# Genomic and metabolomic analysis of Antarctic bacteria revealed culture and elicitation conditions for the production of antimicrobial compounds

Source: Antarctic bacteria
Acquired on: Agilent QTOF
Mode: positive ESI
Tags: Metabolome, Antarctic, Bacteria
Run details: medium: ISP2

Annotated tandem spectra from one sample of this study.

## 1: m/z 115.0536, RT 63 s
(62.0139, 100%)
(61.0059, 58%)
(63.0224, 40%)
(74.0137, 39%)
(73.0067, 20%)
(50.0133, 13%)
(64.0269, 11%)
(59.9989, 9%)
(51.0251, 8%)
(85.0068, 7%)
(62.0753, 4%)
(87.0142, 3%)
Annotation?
Best ion formula, uncertain: C9H7+. Possibly formed in the source.
Peak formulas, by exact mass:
- 63.0224: C5H3+ (C4H4 lost)

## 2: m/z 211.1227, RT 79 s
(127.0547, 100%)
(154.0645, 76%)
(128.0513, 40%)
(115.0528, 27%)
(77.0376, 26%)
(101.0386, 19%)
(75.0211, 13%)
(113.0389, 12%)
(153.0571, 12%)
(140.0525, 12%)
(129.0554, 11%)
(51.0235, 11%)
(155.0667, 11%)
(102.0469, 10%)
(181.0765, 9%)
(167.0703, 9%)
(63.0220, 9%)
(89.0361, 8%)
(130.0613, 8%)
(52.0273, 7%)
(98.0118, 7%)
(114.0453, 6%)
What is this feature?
Likely formula C14H14N2 ([M+H]+, ion C14H15N2+).
Peak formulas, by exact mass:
- 51.0235: C4H3+
- 63.0220: C5H3+
- 77.0376: C6H5+
- 101.0386: C8H5+
- 113.0389: C9H5+ (C5H10N2 lost)
- 115.0528: C9H7+ (C5H8N2 lost)
- 127.0547: C10H7+ (C4H8N2 lost)
- 154.0645: C11H8N+ (C3H7N lost)
- 181.0765: C12H9N2+ (C2H6 lost)
Possible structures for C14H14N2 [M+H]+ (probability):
- 0.41 1-propyl-9H-pyrido[3,4-b]indole, CCCc1nccc2c1[nH]c1ccccc12
- 0.59 not listed

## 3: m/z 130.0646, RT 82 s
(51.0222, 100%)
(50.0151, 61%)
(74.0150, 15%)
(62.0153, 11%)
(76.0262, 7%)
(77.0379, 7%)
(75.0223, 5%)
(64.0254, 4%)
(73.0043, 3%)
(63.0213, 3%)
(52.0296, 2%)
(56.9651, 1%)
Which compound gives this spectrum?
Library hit: Quinoline; C9H7N; [M+H]+; c1ccc2ncccc2c1. Isomers are not excluded. Belongs to Organoheterocyclic compounds / Quinolines and derivatives.
Peak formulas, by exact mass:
- 51.0222: C4H3+ (C5H5N lost)
- 77.0379: C6H5+ phenyl

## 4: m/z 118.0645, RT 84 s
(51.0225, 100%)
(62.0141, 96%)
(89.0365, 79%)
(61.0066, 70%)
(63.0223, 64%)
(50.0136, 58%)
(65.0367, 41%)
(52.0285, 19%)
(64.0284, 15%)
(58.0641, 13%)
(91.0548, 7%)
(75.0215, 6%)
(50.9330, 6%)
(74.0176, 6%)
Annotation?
Composition C8H8N+; not identified further. Likely class: Indoles and derivatives.
Peak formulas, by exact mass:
- 51.0225: C4H3+ (C4H5N lost)
- 63.0223: C5H3+ (C3H5N lost)
- 91.0548: C7H7+ (HCN lost)

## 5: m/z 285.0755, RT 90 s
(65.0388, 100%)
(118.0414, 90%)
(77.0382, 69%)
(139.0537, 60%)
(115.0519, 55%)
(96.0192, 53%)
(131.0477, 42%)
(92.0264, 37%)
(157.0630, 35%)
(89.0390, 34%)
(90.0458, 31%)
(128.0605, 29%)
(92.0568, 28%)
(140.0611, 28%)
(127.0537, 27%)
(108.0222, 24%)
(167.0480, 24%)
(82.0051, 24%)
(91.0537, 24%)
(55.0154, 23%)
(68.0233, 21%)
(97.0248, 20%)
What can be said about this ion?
Likely formula C16H12O5 ([M+H]+, ion C16H13O5+).
Peak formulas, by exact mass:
- 65.0388: C5H5+
- 77.0382: C6H5+
- 89.0390: C7H5+
- 91.0537: C7H7+
- 127.0537: C10H7+
- 131.0477: C9H7O+
- 139.0537: C11H7+
- 157.0630: C11H9O+
- 167.0480: C12H7O+
Possible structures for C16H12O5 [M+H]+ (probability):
- 0.26 Glycitein, COc1cc2c(=O)c(-c3ccc(O)cc3)coc2cc1O
- 0.74 not listed

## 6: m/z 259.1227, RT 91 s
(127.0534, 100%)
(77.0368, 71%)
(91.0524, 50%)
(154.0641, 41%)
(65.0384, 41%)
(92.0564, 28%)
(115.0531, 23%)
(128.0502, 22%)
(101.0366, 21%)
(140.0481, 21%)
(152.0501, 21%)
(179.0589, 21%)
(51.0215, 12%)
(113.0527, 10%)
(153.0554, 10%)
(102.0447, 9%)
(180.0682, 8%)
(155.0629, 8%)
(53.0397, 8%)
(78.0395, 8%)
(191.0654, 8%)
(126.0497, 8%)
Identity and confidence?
Likely formula C18H14N2 ([M+H]+, ion C18H15N2+).
Peak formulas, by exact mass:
- 51.0215: C4H3+
- 53.0397: C4H5+
- 65.0384: C5H5+
- 77.0368: C6H5+
- 91.0524: C7H7+
- 101.0366: C8H5+
- 115.0531: C9H7+
- 127.0534: C10H7+
- 128.0502: C9H6N+
- 140.0481: C10H6N+
- 152.0501: C11H6N+
- 154.0641: C11H8N+
- 179.0589: C12H7N2+ (C6H8 lost)
Possible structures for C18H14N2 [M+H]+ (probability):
- 0.09 1-benzyl-9H-pyrido[3,4-b]indole, c1ccc(Cc2nccc3c2[nH]c2ccccc23)cc1
- 0.04 Marinoquinoline C, c1ccc(Cc2nc3ccccc3c3cc[nH]c23)cc1
- 0.87 not listed

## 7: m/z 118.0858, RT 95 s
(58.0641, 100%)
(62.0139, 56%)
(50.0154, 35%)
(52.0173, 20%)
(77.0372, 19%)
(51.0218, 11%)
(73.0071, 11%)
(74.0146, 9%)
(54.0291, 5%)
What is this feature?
Composition C5H12NO2+; not identified further.
Peak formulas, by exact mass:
- 51.0218: C4H3+ (CH9NO2 lost)
- 52.0173: C3H2N+ (C2H10O2 lost)
- 58.0641: C3H8N+ (C2H4O2 lost)

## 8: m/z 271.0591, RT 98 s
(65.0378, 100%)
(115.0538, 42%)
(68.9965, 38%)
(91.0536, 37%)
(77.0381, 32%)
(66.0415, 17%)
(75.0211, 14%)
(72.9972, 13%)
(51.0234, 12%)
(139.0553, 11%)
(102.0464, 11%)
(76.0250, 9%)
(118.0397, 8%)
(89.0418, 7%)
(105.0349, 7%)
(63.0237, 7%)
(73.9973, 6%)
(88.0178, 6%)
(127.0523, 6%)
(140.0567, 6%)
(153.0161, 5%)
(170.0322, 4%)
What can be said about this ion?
Composition C15H11O5+; not identified further.
Peak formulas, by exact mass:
- 51.0234: C4H3+
- 63.0237: C5H3+
- 65.0378: C5H5+
- 68.9965: C3HO2+
- 77.0381: C6H5+
- 91.0536: C7H7+
- 115.0538: C9H7+
- 127.0523: C10H7+
- 139.0553: C11H7+
